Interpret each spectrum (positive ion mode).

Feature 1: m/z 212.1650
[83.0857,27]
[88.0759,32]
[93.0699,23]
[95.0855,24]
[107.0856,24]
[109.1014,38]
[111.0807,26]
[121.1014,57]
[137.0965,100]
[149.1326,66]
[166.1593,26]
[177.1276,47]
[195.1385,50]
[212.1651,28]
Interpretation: Ion formula C12H22NO2+; adduct and structure open. Estimated probability 1.00. Elutes at 212 s.

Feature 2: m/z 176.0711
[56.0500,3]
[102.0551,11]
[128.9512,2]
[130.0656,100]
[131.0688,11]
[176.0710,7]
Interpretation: C10H10NO2+; most likely C10H9NO2 as [M+H]+. No structure assigned. Estimated probability 0.93. Elutes at 182 s.
Structure candidates for C10H9NO2 [M+H]+, most likely first: 0.27 Indole-3-acetic acid, O=C(O)Cc1c[nH]c2ccccc12; 0.73 none of these

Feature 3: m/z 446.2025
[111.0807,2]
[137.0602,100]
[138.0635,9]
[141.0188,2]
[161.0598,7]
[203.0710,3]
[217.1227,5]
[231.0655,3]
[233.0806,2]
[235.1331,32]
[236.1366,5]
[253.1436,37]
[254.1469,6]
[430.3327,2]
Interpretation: C20H32NO10+; most likely C20H28O10 as [M+NH4]+. No structure assigned. Estimated probability 0.99. Elutes at 199 s.

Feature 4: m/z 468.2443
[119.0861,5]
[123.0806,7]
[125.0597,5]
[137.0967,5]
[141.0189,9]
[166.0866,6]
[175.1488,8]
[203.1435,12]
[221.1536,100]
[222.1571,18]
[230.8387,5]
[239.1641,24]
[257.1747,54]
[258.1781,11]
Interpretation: C20H38NO11+; most likely C20H34O11 as [M+NH4]+. No structure assigned. Class: Fatty Acyls. Estimated probability 0.95. Elutes at 191 s.

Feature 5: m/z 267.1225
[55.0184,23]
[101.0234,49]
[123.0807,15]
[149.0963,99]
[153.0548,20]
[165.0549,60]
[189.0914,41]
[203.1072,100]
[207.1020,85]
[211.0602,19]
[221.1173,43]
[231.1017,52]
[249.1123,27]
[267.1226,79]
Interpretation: Best ion formula, uncertain: C14H19O5+. Estimated probability 0.79. Elutes at 194 s.

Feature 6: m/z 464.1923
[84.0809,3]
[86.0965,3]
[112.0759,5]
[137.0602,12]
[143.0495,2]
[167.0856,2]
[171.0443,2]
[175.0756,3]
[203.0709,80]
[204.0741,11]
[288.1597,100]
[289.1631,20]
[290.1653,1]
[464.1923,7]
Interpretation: C23H30NO9+; most likely C23H29NO9 as [M+H]+. No structure assigned. Class: Organooxygen compounds. Estimated probability 0.98. Elutes at 203 s.
Structure candidates for C23H29NO9 [M+H]+, most likely first: 0.21 COc1cc(C=CC=CC(=O)N2CCCCC2)ccc1OC1OC(C(=O)O)C(O)C(O)C1O (in silico); 0.03 COc1ccc(C=CC=CC(=O)N2CCCCC2)cc1OC1OC(C(=O)O)C(O)C(O)C1O (in silico); 0.76 none of these

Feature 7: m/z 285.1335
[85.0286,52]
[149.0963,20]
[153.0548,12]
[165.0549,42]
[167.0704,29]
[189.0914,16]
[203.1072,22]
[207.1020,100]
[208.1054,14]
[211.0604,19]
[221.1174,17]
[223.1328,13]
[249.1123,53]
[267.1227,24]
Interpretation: Assigned ions: 249.1123 C14H17O4+, 207.1020 C12H15O3+, 165.0549 C9H9O3+, 85.0286 C4H5O2+. C14H21O6+; most likely C14H20O6 as [M+H]+. No structure assigned. Estimated probability 0.98. Elutes at 195 s.
Structure candidates for C14H20O6 [M+H]+, most likely first: 0.21 Cc1c(CCCC(C)O)oc(CCC(=O)O)c1C(=O)O; 0.79 none of these

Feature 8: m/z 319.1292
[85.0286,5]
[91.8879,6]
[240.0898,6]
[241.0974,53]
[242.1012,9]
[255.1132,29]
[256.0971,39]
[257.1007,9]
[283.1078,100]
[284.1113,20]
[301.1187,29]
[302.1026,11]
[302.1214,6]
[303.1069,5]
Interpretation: Assigned ions: 302.1026 C16H16NO5+, 301.1187 C16H17N2O4+, 283.1078 C16H15N2O3+, 256.0971 C15H14NO3+, 255.1132 C15H15N2O2+, 241.0974 C14H13N2O2+. C16H19N2O5+; most likely C16H18N2O5 as [M+H]+. No structure assigned. Estimated probability 0.96. Elutes at 178 s.
Structure candidates for C16H18N2O5 [M+H]+, most likely first: 0.19 C=CC1=C(C)C(=O)NC1(O)C=C1NC(=O)C(CCC(=O)O)=C1C; 0.08 C=CC1=C(C)C(=O)NC1=CC1(O)NC(=O)C(CCC(=O)O)=C1C; 0.06 C=CC1=C(C)C(O)(C=C2NC(=O)C(CCC(=O)O)=C2C)NC1=O; 0.67 none of these

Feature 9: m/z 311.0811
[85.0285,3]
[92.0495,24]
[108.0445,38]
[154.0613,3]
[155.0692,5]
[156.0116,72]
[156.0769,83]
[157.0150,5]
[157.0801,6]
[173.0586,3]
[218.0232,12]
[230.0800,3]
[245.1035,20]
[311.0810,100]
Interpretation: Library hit: Sulfadimethoxine; C12H14N4O4S; [M+H]+; COc1cc(NS(=O)(=O)c2ccc(N)cc2)nc(OC)n1. Ambiguous: Sulfadoxine (COc1ncnc(NS(=O)(=O)c2ccc(N)cc2)c1OC) fits too. Elutes at 201 s.

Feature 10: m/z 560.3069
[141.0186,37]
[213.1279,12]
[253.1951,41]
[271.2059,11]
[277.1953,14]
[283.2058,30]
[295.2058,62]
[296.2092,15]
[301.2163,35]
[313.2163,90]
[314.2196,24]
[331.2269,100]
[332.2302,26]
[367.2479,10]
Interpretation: C27H46NO11+; most likely C27H42O11 as [M+NH4]+. No structure assigned. Class: Steroids and steroid derivatives. Estimated probability 0.92. Elutes at 193 s.
Structure candidates for C27H42O11 [M+NH4]+, most likely first: 0.12 CC12CCC(OC3OC(C(=O)O)C(O)C(O)C3O)CC1CCC1C2C(O)CC2(C)C1CCC2(O)C(=O)CO; 0.09 Cortolone-3-glucuronide, CC12CC(OC3OC(C(=O)O)C(O)C(O)C3O)CCC1CCC1C2C(=O)CC2(C)C1CCC2(O)C(O)CO; 0.79 none of these

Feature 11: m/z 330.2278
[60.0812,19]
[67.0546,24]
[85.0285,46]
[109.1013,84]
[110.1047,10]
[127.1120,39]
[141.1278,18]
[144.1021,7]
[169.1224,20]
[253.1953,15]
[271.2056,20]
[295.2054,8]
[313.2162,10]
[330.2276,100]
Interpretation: Main product ions: 169.1224 C10H17O2+, 127.1120 C8H15O+, 109.1013 C8H13+, 85.0285 C4H5O2+, 67.0546 C5H7+, 60.0812 C3H10N+. [M+H]+ of CAR 10:1;O, C17H31NO5 (rule-based lipid annotation). Elutes at 191 s.

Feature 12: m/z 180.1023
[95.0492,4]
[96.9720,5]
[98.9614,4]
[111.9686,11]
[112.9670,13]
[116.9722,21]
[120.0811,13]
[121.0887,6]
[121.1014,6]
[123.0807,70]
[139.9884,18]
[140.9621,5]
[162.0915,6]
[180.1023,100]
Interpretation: Ion formula C10H14NO2+; adduct and structure open. Estimated probability 1.00. Elutes at 210 s.
Structure candidates for C10H13NO2 [M+H]+, most likely first: 0.30 XMC, CNC(=O)Oc1cc(C)cc(C)c1; 0.10 (2,6-dimethylphenyl) 2-aminoacetate, Cc1cccc(C)c1OC(=O)CN; 0.05 Xylylcarb, CNC(=O)Oc1ccc(C)c(C)c1; 0.55 none of these

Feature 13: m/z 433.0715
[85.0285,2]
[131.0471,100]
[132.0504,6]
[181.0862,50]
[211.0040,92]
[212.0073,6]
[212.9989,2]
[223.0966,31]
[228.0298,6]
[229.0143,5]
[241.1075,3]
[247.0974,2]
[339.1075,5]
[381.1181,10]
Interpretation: No confident match or formula. Elutes at 213 s.

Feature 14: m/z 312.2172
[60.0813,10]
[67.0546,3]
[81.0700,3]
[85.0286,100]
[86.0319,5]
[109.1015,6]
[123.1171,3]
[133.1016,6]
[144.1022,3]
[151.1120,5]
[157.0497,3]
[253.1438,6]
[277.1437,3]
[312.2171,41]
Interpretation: acylcarnitine; CAR 10:2; C17H29NO4; [M+H]+. Elutes at 213 s.

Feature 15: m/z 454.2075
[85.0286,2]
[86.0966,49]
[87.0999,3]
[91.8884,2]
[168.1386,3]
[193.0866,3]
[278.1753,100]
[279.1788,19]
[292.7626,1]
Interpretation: C22H32NO9+; most likely C22H31NO9 as [M+H]+. No structure assigned. Estimated probability 0.98. Elutes at 199 s.
Structure candidates for C22H31NO9 [M+H]+, most likely first: 0.12 O=C(O)C1OC(Oc2cc(CCCCC(=O)N3CCCCC3)ccc2O)C(O)C(O)C1O (in silico); 0.10 O=C(O)C1OC(Oc2ccc(CCCCC(=O)N3CCCCC3)cc2O)C(O)C(O)C1O (in silico); 0.78 none of these

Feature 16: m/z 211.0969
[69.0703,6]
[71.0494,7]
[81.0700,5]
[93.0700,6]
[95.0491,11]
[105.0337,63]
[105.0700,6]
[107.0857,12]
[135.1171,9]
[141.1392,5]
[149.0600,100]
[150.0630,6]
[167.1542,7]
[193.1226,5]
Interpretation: Peaks explained: 149.0600 C9H9O2+, 107.0857 C8H11+, 105.0337 C7H5O+. C11H15O4+; most likely C11H14O4 as [M+H]+. No structure assigned. Class: Benzene and substituted derivatives. Estimated probability 0.95. Elutes at 190 s.
Structure candidates for C11H14O4 [M+H]+, most likely first: 0.21 2-(2-Hydroxyethoxy)ethyl benzoate, O=C(OCCOCCO)c1ccccc1; 0.79 none of these

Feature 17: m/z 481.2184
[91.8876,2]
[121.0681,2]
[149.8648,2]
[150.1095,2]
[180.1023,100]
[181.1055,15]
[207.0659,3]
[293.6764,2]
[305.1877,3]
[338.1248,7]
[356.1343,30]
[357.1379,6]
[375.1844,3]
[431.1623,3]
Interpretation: Unknown. Elutes at 195 s.

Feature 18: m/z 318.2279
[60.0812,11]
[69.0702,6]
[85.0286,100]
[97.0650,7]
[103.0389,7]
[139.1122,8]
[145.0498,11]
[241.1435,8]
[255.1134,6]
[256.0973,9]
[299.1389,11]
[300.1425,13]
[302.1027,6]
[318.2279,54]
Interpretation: Fragments: 241.1435 C13H21O4+, 145.0498 C6H9O4+, 139.1122 C9H15O+, 103.0389 C4H7O3+, 85.0286 C4H5O2+, 60.0812 C3H10N+. Level 3: CAR 9:0;O | C16H31NO5 | [M+H]+. Elutes at 187 s.

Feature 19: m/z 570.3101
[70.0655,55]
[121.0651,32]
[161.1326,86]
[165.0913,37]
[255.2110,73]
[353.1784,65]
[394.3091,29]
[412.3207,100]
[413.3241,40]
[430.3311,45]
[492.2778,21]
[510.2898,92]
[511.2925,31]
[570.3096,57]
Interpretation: Fragment formulas: 510.2898 C27H44NO6S+, 412.3207 C27H42NO2+, 161.1326 C12H17+. C29H48NO8S+; most likely C29H47NO8S as [M+H]+. No structure assigned. Class: Steroids and steroid derivatives. Estimated probability 0.91. Elutes at 211 s.

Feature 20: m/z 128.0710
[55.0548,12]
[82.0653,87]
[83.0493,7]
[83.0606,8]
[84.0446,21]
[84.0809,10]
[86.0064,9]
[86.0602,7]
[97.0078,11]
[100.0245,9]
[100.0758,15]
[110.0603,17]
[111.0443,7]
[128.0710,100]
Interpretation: Assigned ions: 110.0603 C6H8NO+, 100.0758 C5H10NO+, 84.0446 C4H6NO+, 82.0653 C5H8N+. Ion formula C6H10NO2+; adduct and structure open. Estimated probability 1.00. Elutes at 205 s.
Structure candidates for C6H11NO3 [M+H-H2O]+, most likely first: 0.09 Allysine, NC(CCCC=O)C(=O)O; 0.05 4-amino-5-oxohexanoic acid, CC(=O)C(N)CCC(=O)O; 0.86 none of these

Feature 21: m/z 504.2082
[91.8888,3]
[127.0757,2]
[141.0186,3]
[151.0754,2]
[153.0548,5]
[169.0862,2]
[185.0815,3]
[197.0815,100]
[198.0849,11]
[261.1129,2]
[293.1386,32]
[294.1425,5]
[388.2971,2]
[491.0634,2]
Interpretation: Peaks explained: 293.1386 C16H21O5+, 197.0815 C10H13O4+, 153.0548 C8H9O3+. C22H34NO12+; most likely C22H30O12 as [M+NH4]+. No structure assigned. Estimated probability 0.98. Elutes at 184 s.

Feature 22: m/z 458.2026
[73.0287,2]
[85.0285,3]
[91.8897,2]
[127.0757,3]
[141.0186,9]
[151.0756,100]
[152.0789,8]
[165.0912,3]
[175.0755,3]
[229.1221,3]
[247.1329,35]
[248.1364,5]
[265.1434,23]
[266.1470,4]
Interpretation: C21H32NO10+; most likely C21H28O10 as [M+NH4]+. No structure assigned. Class: Organooxygen compounds. Estimated probability 1.00. Elutes at 193 s.
Structure candidates for C21H28O10 [M+NH4]+, most likely first: 0.45 gamma-CEHC glucuronide, Cc1c(OC2OC(C(=O)O)C(O)C(O)C2O)cc2c(c1C)OC(C)(CCC(=O)O)CC2; 0.55 none of these

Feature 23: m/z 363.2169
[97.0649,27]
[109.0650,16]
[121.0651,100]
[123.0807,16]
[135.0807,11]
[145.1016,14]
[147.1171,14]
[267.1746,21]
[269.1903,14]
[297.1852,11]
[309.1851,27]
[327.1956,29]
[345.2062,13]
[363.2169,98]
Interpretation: Fragments: 327.1956 C21H27O3+, 309.1851 C21H25O2+, 267.1746 C19H23O+, 121.0651 C8H9O+, 109.0650 C7H9O+, 97.0649 C6H9O+. Neutral formula C21H30O5 ([M+H]+); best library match Hydrocortisone, SMILES CC12CCC(=O)C=C1CCC1C2C(O)CC2(C)C1CCC2(O)C(=O)CO. Belongs to Lipids and lipid-like molecules > Steroids and steroid derivatives. Elutes at 206 s.

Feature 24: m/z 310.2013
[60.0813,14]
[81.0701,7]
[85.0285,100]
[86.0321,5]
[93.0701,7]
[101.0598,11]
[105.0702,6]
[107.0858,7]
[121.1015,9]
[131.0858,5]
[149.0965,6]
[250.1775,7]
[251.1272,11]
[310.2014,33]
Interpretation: Main product ions: 121.1015 C9H13+, 101.0598 C5H9O2+, 85.0285 C4H5O2+, 60.0813 C3H10N+. Fragments are those of a acylcarnitine. Mass fits CAR 10:3, C17H27NO4, as [M+H]+. Elutes at 195 s.

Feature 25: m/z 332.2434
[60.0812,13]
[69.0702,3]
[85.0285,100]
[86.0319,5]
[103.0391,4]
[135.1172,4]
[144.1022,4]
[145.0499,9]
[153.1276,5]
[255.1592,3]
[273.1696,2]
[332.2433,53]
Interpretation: Fragments are those of a acylcarnitine. Mass fits CAR 10:0;O, C17H33NO5, as [M+H]+. Elutes at 208 s.

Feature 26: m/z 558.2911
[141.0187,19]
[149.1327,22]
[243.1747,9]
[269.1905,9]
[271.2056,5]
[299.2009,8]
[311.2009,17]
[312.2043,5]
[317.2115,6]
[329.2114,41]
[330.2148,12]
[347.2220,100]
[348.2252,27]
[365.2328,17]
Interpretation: Fragments: 347.2220 C21H31O4+, 329.2114 C21H29O3+, 149.1327 C11H17+. C27H44NO11+; most likely C27H40O11 as [M+NH4]+. No structure assigned. Class: Steroids and steroid derivatives. Estimated probability 0.94. Elutes at 200 s.
Structure candidates for C27H40O11 [M+NH4]+, most likely first: 0.38 CC12CCC(OC3OC(C(=O)O)C(O)C(O)C3O)CC1CCC1C2C(=O)CC2(C)C1CCC2(O)C(=O)CO; 0.21 CC12CCC(O)CC1CCC1C2C(=O)CC2(C)C1CCC2(O)C(=O)COC1OC(C(=O)O)C(O)C(O)C1O; 0.04 Tetrahydroaldosterone-3-glucuronide, CC12CCC(OC3OC(C(=O)O)C(O)C(O)C3O)CC1CCC1C2C2CC3(C(O)O2)C(C(=O)CO)CCC13; 0.37 none of these

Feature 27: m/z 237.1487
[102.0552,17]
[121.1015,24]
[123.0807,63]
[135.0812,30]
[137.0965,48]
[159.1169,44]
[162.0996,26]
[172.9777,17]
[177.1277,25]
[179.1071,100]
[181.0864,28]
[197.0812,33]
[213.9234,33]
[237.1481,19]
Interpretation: Ion formula C14H21O3+; adduct and structure open. Estimated probability 0.99. Elutes at 214 s.
Structure candidates for C14H20O3 [M+H]+, most likely first: 0.23 CC(=O)OC1CCC2=C(C)C(=O)CCC2(C)C1; 0.18 CC(=O)OC1CCCC2=C(C)C(=O)CCC21C; 0.09 CC=C1C(=O)CC2C(OC(C)=O)CCCC12C; 0.05 4-[5-(4-oxopentan-2-yl)furan-2-yl]pentan-2-one, CC(=O)CC(C)c1ccc(C(C)CC(C)=O)o1; 0.45 none of these

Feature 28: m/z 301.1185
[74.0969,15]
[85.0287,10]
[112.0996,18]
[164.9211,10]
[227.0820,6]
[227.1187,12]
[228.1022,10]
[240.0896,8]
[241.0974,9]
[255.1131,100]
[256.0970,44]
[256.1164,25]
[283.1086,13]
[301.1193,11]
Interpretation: Peaks explained: 283.1086 C16H15N2O3+, 256.0970 C15H14NO3+, 255.1131 C15H15N2O2+, 227.1187 C14H15N2O+. Ion formula C16H17N2O4+; adduct and structure open. Estimated probability 1.00. Elutes at 180 s.

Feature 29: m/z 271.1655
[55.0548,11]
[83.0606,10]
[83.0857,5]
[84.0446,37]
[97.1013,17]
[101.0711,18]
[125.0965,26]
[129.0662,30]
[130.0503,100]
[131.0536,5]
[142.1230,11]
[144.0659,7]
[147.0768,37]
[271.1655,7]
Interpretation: Fragment formulas: 147.0768 C5H11N2O3+, 130.0503 C5H8NO3+, 129.0662 C5H9N2O2+, 125.0965 C8H13O+, 101.0711 C4H9N2O+, 84.0446 C4H6NO+. C13H23N2O4+; most likely C13H22N2O4 as [M+H]+. No structure assigned. Estimated probability 0.92. Elutes at 179 s.

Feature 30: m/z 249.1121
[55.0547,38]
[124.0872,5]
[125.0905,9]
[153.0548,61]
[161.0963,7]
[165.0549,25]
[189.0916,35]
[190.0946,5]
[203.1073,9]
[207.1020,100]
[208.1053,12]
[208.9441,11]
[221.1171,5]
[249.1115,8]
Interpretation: Peaks explained: 207.1020 C12H15O3+, 153.0548 C8H9O3+. Ion formula C14H17O4+; adduct and structure open. Estimated probability 1.00. Elutes at 194 s.

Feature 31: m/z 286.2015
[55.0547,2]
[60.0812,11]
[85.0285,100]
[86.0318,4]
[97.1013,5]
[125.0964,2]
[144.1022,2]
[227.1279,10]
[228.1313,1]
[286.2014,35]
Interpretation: Ion formula C15H28NO4+; adduct and structure open. Class: Fatty Acyls. Estimated probability 1.00. Elutes at 185 s.

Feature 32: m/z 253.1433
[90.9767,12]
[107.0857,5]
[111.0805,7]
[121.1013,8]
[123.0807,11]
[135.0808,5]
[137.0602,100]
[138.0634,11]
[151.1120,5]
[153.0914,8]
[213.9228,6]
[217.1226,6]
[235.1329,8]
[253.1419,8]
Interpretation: C14H21O4+; most likely C14H20O4 as [M+H]+. No structure assigned. Estimated probability 0.91. Elutes at 200 s.
Structure candidates for C14H20O4 [M+H]+, most likely first: 0.08 7-(3-hydroxy-5-methoxyphenyl)heptanoic acid, COc1cc(O)cc(CCCCCCC(=O)O)c1; 0.03 COc1cc(CCCCCCC(=O)O)ccc1O (in silico); 0.89 none of these

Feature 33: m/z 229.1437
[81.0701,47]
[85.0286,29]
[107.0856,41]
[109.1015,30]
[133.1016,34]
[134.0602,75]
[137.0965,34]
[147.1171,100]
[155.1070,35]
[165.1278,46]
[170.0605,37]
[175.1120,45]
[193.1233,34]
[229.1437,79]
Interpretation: Peaks explained: 175.1120 C12H15O+, 165.1278 C11H17O+, 155.1070 C9H15O2+, 147.1171 C11H15+, 107.0856 C8H11+, 81.0701 C6H9+. C12H21O4+; most likely C12H20O4 as [M+H]+. No structure assigned. Estimated probability 0.96. Elutes at 185 s.
Structure candidates for C12H20O4 [M+H]+, most likely first: 0.07 CC=CC(O)CC1OC(=O)C(C)C(O)C1C; 0.03 CC1CCCCCC(O)C(O)C=CC(=O)O1; 0.90 none of these

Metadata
Sample origin: Homo sapiens
Acquired on: Q Exactive
Study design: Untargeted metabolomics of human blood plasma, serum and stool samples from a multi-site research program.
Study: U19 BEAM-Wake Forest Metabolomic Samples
